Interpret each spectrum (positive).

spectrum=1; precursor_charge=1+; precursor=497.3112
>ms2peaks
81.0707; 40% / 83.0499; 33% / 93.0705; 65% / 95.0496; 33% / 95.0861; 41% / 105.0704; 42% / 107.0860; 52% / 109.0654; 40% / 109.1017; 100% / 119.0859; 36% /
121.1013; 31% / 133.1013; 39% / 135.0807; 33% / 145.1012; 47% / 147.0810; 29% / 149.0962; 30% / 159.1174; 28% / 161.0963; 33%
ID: Ion formula C27H45O8+; adduct and structure open. RT 581 s.
Assigned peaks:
- 161.0963 = C11H13O+
- 159.1174 = C12H15+
- 149.0962 = C10H13O+
- 147.0810 = C10H11O+
- 145.1012 = C11H13+
- 135.0807 = C9H11O+
- 133.1013 = C10H13+
- 121.1013 = C9H13+
- 119.0859 = C9H11+
- 109.1017 = C8H13+
- 109.0654 = C7H9O+
- 107.0860 = C8H11+
- 105.0704 = C8H9+
- 95.0861 = C7H11+
- 95.0496 = C6H7O+
- 93.0705 = C7H9+
- 83.0499 = C5H7O+
- 81.0707 = C6H9+

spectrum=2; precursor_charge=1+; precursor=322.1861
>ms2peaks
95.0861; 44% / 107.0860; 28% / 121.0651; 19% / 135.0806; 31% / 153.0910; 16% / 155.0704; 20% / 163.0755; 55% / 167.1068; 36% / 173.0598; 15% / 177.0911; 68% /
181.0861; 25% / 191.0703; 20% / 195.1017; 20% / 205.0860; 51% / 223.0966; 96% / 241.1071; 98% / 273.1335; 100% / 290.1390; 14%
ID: Likely formula C14H24O7 ([M+NH4]+, ion C14H28NO7+). RT 428 s.
Assigned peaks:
- 273.1335 = C13H21O6+
- 241.1071 = C12H17O5+
- 223.0966 = C12H15O4+
- 205.0860 = C12H13O3+
- 195.1017 = C11H15O3+
- 191.0703 = C11H11O3+
- 177.0911 = C11H13O2+
- 173.0598 = C11H9O2+
- 167.1068 = C10H15O2+
- 163.0755 = C10H11O2+
- 155.0704 = C8H11O3+
- 153.0910 = C9H13O2+
- 135.0806 = C9H11O+
- 121.0651 = C8H9O+
- 107.0860 = C8H11+
- 95.0861 = C7H11+

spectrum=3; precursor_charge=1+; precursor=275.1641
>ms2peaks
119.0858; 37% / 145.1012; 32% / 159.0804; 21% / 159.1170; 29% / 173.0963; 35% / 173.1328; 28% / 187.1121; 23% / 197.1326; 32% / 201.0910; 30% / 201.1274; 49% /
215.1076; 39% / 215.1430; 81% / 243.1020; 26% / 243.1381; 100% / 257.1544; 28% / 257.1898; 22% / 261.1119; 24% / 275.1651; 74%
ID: Ion formula C17H23O3+; adduct and structure open. RT 601 s.
Assigned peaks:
- 275.1651 = precursor
- 257.1544 = C17H21O2+
- 243.1381 = C16H19O2+
- 215.1430 = C15H19O+
- 215.1076 = C14H15O2+
- 201.1274 = C14H17O+
- 201.0910 = C13H13O2+
- 197.1326 = C15H17+
- 187.1121 = C13H15O+
- 173.1328 = C13H17+
- 173.0963 = C12H13O+
- 159.1170 = C12H15+
- 159.0804 = C11H11O+
- 145.1012 = C11H13+
- 119.0858 = C9H11+

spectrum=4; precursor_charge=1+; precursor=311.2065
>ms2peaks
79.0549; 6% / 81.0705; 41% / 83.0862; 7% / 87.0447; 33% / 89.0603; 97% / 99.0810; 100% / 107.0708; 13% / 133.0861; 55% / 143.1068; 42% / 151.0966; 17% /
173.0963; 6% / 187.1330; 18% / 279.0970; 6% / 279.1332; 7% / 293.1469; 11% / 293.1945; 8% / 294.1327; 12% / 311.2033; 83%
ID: Unknown. RT 249 s.

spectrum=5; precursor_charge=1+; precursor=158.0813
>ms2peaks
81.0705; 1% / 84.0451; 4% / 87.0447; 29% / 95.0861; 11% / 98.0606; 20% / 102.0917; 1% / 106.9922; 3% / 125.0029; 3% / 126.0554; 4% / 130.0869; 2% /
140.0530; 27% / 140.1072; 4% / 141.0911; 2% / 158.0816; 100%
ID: Ion formula C7H12NO3+; adduct and structure open. RT 189 s.
Assigned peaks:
- 158.0816 = precursor
- 130.0869 = C6H12NO2+
- 126.0554 = C6H8NO2+
- 102.0917 = C5H12NO+
- 98.0606 = C5H8NO+
- 87.0447 = C4H7O2+
- 84.0451 = C4H6NO+
- 81.0705 = C6H9+

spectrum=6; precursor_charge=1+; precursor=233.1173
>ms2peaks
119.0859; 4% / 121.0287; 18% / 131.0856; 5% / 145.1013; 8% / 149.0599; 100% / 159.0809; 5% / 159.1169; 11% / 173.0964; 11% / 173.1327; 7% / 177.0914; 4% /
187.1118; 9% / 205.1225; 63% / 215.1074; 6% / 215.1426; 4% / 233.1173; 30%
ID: Ion formula C14H17O3+; adduct and structure open. RT 579 s.
Assigned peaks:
- 233.1173 = precursor
- 215.1074 = C14H15O2+
- 205.1225 = C13H17O2+
- 187.1118 = C13H15O+
- 177.0914 = C11H13O2+
- 173.0964 = C12H13O+
- 159.1169 = C12H15+
- 159.0809 = C11H11O+
- 149.0599 = C9H9O2+
- 145.1013 = C11H13+
- 131.0856 = C10H11+
- 121.0287 = C7H5O2+
- 119.0859 = C9H11+

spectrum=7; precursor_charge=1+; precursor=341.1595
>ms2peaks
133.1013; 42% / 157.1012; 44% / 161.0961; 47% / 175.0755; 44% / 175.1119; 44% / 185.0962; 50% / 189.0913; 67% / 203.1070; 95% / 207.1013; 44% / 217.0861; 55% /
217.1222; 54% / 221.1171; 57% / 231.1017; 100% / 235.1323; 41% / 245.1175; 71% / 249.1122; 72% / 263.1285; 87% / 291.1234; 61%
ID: Likely formula C17H24O7 ([M+H]+, ion C17H25O7+). RT 414 s.
Assigned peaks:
- 291.1234 = C16H19O5+
- 263.1285 = C15H19O4+
- 249.1122 = C14H17O4+
- 245.1175 = C15H17O3+
- 231.1017 = C14H15O3+
- 221.1171 = C13H17O3+
- 217.1222 = C14H17O2+
- 207.1013 = C12H15O3+
- 203.1070 = C13H15O2+
- 189.0913 = C12H13O2+
- 185.0962 = C13H13O+
- 175.1119 = C12H15O+
- 175.0755 = C11H11O2+
- 161.0961 = C11H13O+
- 157.1012 = C12H13+
- 133.1013 = C10H13+

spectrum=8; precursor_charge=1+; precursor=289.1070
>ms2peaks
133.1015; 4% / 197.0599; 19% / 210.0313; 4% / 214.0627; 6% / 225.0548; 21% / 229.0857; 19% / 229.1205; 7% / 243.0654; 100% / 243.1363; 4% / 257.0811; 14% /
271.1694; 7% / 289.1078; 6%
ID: Ion formula C16H17O5+; adduct and structure open. RT 484 s.
Assigned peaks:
- 289.1078 = precursor
- 257.0811 = C15H13O4+
- 243.0654 = C14H11O4+
- 225.0548 = C14H9O3+
- 197.0599 = C13H9O2+
- 133.1015 = C10H13+

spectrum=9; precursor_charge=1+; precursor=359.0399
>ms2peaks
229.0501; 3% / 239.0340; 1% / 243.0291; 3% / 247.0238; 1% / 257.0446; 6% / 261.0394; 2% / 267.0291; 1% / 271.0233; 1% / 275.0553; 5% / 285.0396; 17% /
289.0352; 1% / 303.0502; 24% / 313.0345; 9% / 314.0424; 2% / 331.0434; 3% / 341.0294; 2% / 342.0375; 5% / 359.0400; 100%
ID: Likely formula C17H10O9 ([M+H]+, ion C17H11O9+). RT 379 s.
Assigned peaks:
- 359.0400 = precursor
- 342.0375 = C17H10O8+•
- 341.0294 = C17H9O8+
- 313.0345 = C16H9O7+
- 303.0502 = C15H11O7+
- 289.0352 = C14H9O7+
- 285.0396 = C15H9O6+
- 275.0553 = C14H11O6+
- 261.0394 = C13H9O6+
- 257.0446 = C14H9O5+
- 247.0238 = C12H7O6+
- 243.0291 = C13H7O5+
- 229.0501 = C13H9O4+

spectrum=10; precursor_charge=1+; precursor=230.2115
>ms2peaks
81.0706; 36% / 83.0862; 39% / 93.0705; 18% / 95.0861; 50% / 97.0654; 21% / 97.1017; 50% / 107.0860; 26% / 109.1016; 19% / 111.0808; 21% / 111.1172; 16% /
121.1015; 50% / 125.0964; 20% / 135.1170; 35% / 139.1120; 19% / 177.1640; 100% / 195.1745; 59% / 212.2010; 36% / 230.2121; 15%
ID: Likely formula C13H27NO2 ([M+H]+, ion C13H28NO2+). RT 457 s.
Assigned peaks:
- 230.2121 = precursor
- 212.2010 = C13H26NO+
- 195.1745 = C13H23O+
- 177.1640 = C13H21+
- 135.1170 = C10H15+
- 125.0964 = C8H13O+
- 121.1015 = C9H13+
- 111.1172 = C8H15+
- 111.0808 = C7H11O+
- 109.1016 = C8H13+
- 107.0860 = C8H11+
- 97.1017 = C7H13+
- 97.0654 = C6H9O+
- 95.0861 = C7H11+
- 93.0705 = C7H9+
- 83.0862 = C6H11+
- 81.0706 = C6H9+
Ranked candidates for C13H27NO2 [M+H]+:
- NC(=O)CCCCCCCCCCCCO (in silico) 7%
- 13-amino-tridecanoic acid, NCCCCCCCCCCCCC(=O)O 5%
- 12-aminotridecanoic acid, CC(N)CCCCCCCCCCC(=O)O 5%
- something else 83%

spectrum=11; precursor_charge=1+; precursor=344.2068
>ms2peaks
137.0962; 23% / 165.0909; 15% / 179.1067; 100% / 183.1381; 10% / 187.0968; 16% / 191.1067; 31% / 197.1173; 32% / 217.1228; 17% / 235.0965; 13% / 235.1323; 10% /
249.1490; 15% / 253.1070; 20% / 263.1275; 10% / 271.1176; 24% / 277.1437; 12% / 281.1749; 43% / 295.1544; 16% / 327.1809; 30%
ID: Likely formula C17H26O6 ([M+NH4]+, ion C17H30NO6+). RT 546 s.
Assigned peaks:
- 327.1809 = C17H27O6+
- 295.1544 = C16H23O5+
- 281.1749 = C16H25O4+
- 277.1437 = C16H21O4+
- 249.1490 = C15H21O3+
- 217.1228 = C14H17O2+
- 197.1173 = C11H17O3+
- 187.0968 = C9H15O4+
- 183.1381 = C11H19O2+
- 179.1067 = C11H15O2+
- 165.0909 = C10H13O2+
- 137.0962 = C9H13O+

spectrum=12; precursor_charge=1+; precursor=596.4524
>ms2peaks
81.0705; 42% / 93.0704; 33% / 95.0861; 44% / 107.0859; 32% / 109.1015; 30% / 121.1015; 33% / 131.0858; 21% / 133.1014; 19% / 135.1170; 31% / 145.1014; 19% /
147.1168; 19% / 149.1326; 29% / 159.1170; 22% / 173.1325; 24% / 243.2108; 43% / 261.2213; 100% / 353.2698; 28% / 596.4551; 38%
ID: Ion formula C34H62NO7+; adduct and structure open. RT 588 s.
Assigned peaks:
- 596.4551 = precursor
- 353.2698 = C21H37O4+
- 261.2213 = C18H29O+
- 243.2108 = C18H27+
- 173.1325 = C13H17+
- 159.1170 = C12H15+
- 149.1326 = C11H17+
- 147.1168 = C11H15+
- 145.1014 = C11H13+
- 135.1170 = C10H15+
- 133.1014 = C10H13+
- 131.0858 = C10H11+
- 121.1015 = C9H13+
- 109.1015 = C8H13+
- 107.0859 = C8H11+
- 95.0861 = C7H11+
- 93.0704 = C7H9+
- 81.0705 = C6H9+

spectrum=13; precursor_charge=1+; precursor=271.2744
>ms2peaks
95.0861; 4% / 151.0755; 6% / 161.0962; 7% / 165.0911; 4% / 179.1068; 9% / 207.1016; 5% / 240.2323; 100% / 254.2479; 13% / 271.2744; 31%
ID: Likely formula C16H34N2O ([M+H]+, ion C16H35N2O+). RT 516 s.
Assigned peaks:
- 271.2744 = precursor
- 254.2479 = C16H32NO+
- 240.2323 = C15H30NO+
- 95.0861 = C7H11+

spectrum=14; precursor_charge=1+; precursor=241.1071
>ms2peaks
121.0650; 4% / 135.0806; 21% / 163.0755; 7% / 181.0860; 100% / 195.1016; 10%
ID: Likely formula C12H16O5 ([M+H]+, ion C12H17O5+). RT 286 s.
Assigned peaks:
- 195.1016 = C11H15O3+
- 181.0860 = C10H13O3+
- 163.0755 = C10H11O2+
- 135.0806 = C9H11O+
- 121.0650 = C8H9O+

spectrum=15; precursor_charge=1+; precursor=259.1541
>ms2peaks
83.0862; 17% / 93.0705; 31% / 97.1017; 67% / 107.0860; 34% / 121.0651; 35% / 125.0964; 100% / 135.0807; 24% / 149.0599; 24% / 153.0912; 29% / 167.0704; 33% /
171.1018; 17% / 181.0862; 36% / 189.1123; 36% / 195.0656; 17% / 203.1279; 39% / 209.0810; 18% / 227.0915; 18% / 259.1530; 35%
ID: Ion formula C13H23O5+; adduct and structure open. RT 386 s.
Assigned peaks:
- 259.1530 = precursor
- 203.1279 = C10H19O4+
- 189.1123 = C9H17O4+
- 181.0862 = C10H13O3+
- 171.1018 = C9H15O3+
- 153.0912 = C9H13O2+
- 135.0807 = C9H11O+
- 125.0964 = C8H13O+
- 121.0651 = C8H9O+
- 107.0860 = C8H11+
- 97.1017 = C7H13+
- 93.0705 = C7H9+
- 83.0862 = C6H11+
Ranked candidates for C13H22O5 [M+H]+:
- O=C(O)CCCCCCCC(=O)OCC=CCO (in silico) 6%
- 10-(oxiran-2-ylmethoxy)-10-oxodecanoic acid, O=C(O)CCCCCCCCC(=O)OCC1CO1 6%
- something else 88%

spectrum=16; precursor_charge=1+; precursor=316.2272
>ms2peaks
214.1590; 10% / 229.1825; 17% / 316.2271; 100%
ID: Ion formula C20H30NO2+; adduct and structure open. RT 384 s.
Assigned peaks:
- 316.2271 = precursor
- 229.1825 = C16H23N+•
- 214.1590 = C15H20N+

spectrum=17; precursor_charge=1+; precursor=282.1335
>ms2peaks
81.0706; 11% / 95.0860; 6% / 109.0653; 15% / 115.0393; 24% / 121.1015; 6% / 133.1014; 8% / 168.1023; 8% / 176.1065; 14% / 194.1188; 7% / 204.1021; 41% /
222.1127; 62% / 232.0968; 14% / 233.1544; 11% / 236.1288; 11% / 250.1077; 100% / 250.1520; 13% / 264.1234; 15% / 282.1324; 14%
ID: Likely formula C14H19NO5 ([M+H]+, ion C14H20NO5+). RT 606 s.
Assigned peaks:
- 282.1324 = precursor
- 264.1234 = C14H18NO4+
- 250.1077 = C13H16NO4+
- 236.1288 = C13H18NO3+
- 232.0968 = C13H14NO3+
- 222.1127 = C12H16NO3+
- 204.1021 = C12H14NO2+
- 194.1188 = C11H16NO2+
- 168.1023 = C9H14NO2+
- 133.1014 = C10H13+
- 121.1015 = C9H13+
- 115.0393 = C5H7O3+
- 109.0653 = C7H9O+
- 95.0860 = C7H11+
- 81.0706 = C6H9+

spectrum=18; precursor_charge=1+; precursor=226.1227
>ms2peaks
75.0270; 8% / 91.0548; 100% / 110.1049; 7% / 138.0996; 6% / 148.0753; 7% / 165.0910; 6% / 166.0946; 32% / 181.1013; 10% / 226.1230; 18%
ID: Ion formula C15H16NO+; adduct and structure open. RT 542 s.
Assigned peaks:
- 226.1230 = precursor
- 181.1013 = C14H13+
- 148.0753 = C9H10NO+
- 91.0548 = C7H7+

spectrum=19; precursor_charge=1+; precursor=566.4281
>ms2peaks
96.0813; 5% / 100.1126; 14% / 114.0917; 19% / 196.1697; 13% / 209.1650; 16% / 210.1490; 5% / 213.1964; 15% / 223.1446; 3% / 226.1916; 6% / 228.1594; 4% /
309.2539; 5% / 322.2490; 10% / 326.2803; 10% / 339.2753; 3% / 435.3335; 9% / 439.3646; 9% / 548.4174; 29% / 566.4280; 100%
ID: Likely formula C30H55N5O5 ([M+H]+, ion C30H56N5O5+). RT 301 s.
Assigned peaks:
- 566.4280 = precursor
- 548.4174 = C30H54N5O4+
- 439.3646 = C24H47N4O3+
- 435.3335 = C24H43N4O3+
- 309.2539 = C18H33N2O2+
- 228.1594 = C12H22NO3+
- 226.1916 = C12H24N3O+
- 223.1446 = C12H19N2O2+
- 213.1964 = C12H25N2O+
- 210.1490 = C12H20NO2+
- 209.1650 = C12H21N2O+
- 196.1697 = C12H22NO+
- 114.0917 = C6H12NO+
- 100.1126 = C6H14N+
- 96.0813 = C6H10N+

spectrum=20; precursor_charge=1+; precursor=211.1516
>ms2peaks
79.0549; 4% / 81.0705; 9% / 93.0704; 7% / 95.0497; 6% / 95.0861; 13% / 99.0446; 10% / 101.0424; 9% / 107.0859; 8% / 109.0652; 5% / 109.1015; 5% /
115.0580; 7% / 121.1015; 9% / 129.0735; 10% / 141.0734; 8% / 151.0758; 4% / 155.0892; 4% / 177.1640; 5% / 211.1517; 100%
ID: Ion formula C13H23S+; adduct and structure open. RT 209 s.
Assigned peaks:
- 211.1517 = precursor
- 177.1640 = C13H21+
- 155.0892 = C9H15S+
- 141.0734 = C8H13S+
- 129.0735 = C7H13S+
- 121.1015 = C9H13+
- 115.0580 = C6H11S+
- 109.1015 = C8H13+
- 107.0859 = C8H11+
- 101.0424 = C5H9S+
- 95.0861 = C7H11+
- 93.0704 = C7H9+
- 81.0705 = C6H9+
- 79.0549 = C6H7+

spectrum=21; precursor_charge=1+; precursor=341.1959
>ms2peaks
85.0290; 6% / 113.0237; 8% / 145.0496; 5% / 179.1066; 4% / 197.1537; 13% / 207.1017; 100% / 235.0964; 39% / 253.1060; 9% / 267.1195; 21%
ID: Likely formula C18H28O6 ([M+H]+, ion C18H29O6+). RT 594 s.
Assigned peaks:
- 207.1017 = C12H15O3+
- 197.1537 = C12H21O2+
- 179.1066 = C11H15O2+
- 145.0496 = C6H9O4+
- 113.0237 = C5H5O3+
- 85.0290 = C4H5O2+

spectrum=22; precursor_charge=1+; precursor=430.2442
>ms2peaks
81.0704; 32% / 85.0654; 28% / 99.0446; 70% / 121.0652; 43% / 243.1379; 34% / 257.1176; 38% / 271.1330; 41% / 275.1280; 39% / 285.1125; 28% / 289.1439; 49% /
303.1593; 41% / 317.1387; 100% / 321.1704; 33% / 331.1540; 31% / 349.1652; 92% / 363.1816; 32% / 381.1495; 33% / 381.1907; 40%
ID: Likely formula C21H32O8 ([M+NH4]+, ion C21H36NO8+). RT 566 s.
Assigned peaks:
- 363.1816 = C20H27O6+
- 349.1652 = C19H25O6+
- 321.1704 = C18H25O5+
- 317.1387 = C18H21O5+
- 303.1593 = C18H23O4+
- 121.0652 = C8H9O+
- 99.0446 = C5H7O2+
- 85.0654 = C5H9O+
- 81.0704 = C6H9+

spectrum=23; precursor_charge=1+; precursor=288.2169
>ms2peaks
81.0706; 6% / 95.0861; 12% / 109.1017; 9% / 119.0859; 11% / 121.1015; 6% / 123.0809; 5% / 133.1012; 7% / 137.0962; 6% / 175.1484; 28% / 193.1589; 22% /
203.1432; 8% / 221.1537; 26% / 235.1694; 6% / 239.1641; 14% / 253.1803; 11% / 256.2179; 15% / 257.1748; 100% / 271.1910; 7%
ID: Likely formula C15H26O4 ([M+NH4]+, ion C15H30NO4+). RT 599 s.
Assigned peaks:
- 271.1910 = C15H27O4+
- 257.1748 = C14H25O4+
- 253.1803 = C15H25O3+
- 239.1641 = C14H23O3+
- 235.1694 = C15H23O2+
- 221.1537 = C14H21O2+
- 203.1432 = C14H19O+
- 193.1589 = C13H21O+
- 175.1484 = C13H19+
- 137.0962 = C9H13O+
- 133.1012 = C10H13+
- 123.0809 = C8H11O+
- 121.1015 = C9H13+
- 119.0859 = C9H11+
- 109.1017 = C8H13+
- 95.0861 = C7H11+
- 81.0706 = C6H9+

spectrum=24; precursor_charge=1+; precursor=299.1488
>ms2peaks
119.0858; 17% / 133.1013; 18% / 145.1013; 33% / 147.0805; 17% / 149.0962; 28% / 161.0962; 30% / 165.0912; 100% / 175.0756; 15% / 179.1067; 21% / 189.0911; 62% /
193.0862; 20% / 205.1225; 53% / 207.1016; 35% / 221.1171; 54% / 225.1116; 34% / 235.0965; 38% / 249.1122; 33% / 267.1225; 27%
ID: Likely formula C15H22O6 ([M+H]+, ion C15H23O6+). RT 511 s.
Assigned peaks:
- 249.1122 = C14H17O4+
- 235.0965 = C13H15O4+
- 221.1171 = C13H17O3+
- 207.1016 = C12H15O3+
- 205.1225 = C13H17O2+
- 193.0862 = C11H13O3+
- 189.0911 = C12H13O2+
- 179.1067 = C11H15O2+
- 165.0912 = C10H13O2+
- 161.0962 = C11H13O+
- 149.0962 = C10H13O+
- 147.0805 = C10H11O+
- 145.1013 = C11H13+
- 133.1013 = C10H13+
- 119.0858 = C9H11+

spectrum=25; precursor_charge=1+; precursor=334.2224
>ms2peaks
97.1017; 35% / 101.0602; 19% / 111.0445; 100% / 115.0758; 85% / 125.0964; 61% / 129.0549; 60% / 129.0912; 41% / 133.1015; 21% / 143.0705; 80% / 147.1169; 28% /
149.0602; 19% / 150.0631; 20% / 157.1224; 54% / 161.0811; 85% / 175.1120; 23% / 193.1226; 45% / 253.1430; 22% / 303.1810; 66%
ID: Likely formula C16H28O6 ([M+NH4]+, ion C16H32NO6+). RT 596 s.
Assigned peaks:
- 303.1810 = C15H27O6+
- 175.1120 = C12H15O+
- 161.0811 = C7H13O4+
- 157.1224 = C9H17O2+
- 149.0602 = C9H9O2+
- 147.1169 = C11H15+
- 143.0705 = C7H11O3+
- 133.1015 = C10H13+
- 129.0912 = C7H13O2+
- 129.0549 = C6H9O3+
- 125.0964 = C8H13O+
- 115.0758 = C6H11O2+
- 111.0445 = C6H7O2+
- 101.0602 = C5H9O2+
- 97.1017 = C7H13+

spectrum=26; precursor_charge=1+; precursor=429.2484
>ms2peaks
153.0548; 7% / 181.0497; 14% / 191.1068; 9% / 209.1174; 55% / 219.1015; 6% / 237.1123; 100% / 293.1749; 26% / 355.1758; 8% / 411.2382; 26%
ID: Likely formula C22H36O8 ([M+H]+, ion C22H37O8+). RT 494 s.
Assigned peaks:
- 411.2382 = C22H35O7+
- 355.1758 = C18H27O7+
- 293.1749 = C17H25O4+
- 237.1123 = C13H17O4+
- 219.1015 = C13H15O3+
- 209.1174 = C12H17O3+
- 191.1068 = C12H15O2+
- 181.0497 = C9H9O4+
- 153.0548 = C8H9O3+

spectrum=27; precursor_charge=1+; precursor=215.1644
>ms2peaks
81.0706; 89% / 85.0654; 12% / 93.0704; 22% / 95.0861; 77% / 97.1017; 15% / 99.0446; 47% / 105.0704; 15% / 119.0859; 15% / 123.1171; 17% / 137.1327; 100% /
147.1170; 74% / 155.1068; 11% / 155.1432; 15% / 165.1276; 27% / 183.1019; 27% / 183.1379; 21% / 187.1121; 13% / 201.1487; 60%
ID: Likely formula C12H22O3 ([M+H]+, ion C12H23O3+). RT 570 s.
Assigned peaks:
- 201.1487 = C11H21O3+
- 183.1379 = C11H19O2+
- 165.1276 = C11H17O+
- 155.1432 = C10H19O+
- 155.1068 = C9H15O2+
- 147.1170 = C11H15+
- 137.1327 = C10H17+
- 123.1171 = C9H15+
- 119.0859 = C9H11+
- 105.0704 = C8H9+
- 99.0446 = C5H7O2+
- 97.1017 = C7H13+
- 95.0861 = C7H11+
- 93.0704 = C7H9+
- 85.0654 = C5H9O+
- 81.0706 = C6H9+

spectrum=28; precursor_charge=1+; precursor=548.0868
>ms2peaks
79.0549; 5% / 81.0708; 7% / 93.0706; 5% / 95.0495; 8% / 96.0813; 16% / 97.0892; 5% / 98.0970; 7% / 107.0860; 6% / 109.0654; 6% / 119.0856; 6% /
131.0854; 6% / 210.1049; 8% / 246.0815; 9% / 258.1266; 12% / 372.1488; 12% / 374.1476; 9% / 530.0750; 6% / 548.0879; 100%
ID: Best formula C22H20BrF2N7O3 as [M+H]+; not identified further. RT 537 s.
Assigned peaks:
- 548.0879 = precursor
- 530.0750 = C22H19BrF2N7O2+
- 372.1488 = C18H19FN5O3+
- 258.1266 = C11H17FN3O3+
- 246.0815 = C8H10F2N5O2+
- 131.0854 = C10H11+
- 119.0856 = C9H11+
- 107.0860 = C8H11+
- 98.0970 = C6H12N+
- 96.0813 = C6H10N+
- 95.0495 = C6H7O+
- 81.0708 = C6H9+

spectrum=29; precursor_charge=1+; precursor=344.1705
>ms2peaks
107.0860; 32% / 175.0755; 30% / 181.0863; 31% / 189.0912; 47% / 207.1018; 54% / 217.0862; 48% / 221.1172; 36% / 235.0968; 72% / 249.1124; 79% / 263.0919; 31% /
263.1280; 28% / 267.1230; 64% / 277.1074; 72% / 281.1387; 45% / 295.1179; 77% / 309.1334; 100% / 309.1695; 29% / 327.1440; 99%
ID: Likely formula C16H22O7 ([M+NH4]+, ion C16H26NO7+). RT 413 s.
Assigned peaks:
- 309.1334 = C16H21O6+
- 295.1179 = C15H19O6+
- 281.1387 = C15H21O5+
- 277.1074 = C15H17O5+
- 267.1230 = C14H19O5+
- 263.1280 = C15H19O4+
- 263.0919 = C14H15O5+
- 249.1124 = C14H17O4+
- 235.0968 = C13H15O4+
- 221.1172 = C13H17O3+
- 217.0862 = C13H13O3+
- 207.1018 = C12H15O3+
- 189.0912 = C12H13O2+
- 181.0863 = C10H13O3+
- 175.0755 = C11H11O2+
- 107.0860 = C8H11+

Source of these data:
Source given for the study: environmental samples
Mass spectrometer: Q Exactive
Study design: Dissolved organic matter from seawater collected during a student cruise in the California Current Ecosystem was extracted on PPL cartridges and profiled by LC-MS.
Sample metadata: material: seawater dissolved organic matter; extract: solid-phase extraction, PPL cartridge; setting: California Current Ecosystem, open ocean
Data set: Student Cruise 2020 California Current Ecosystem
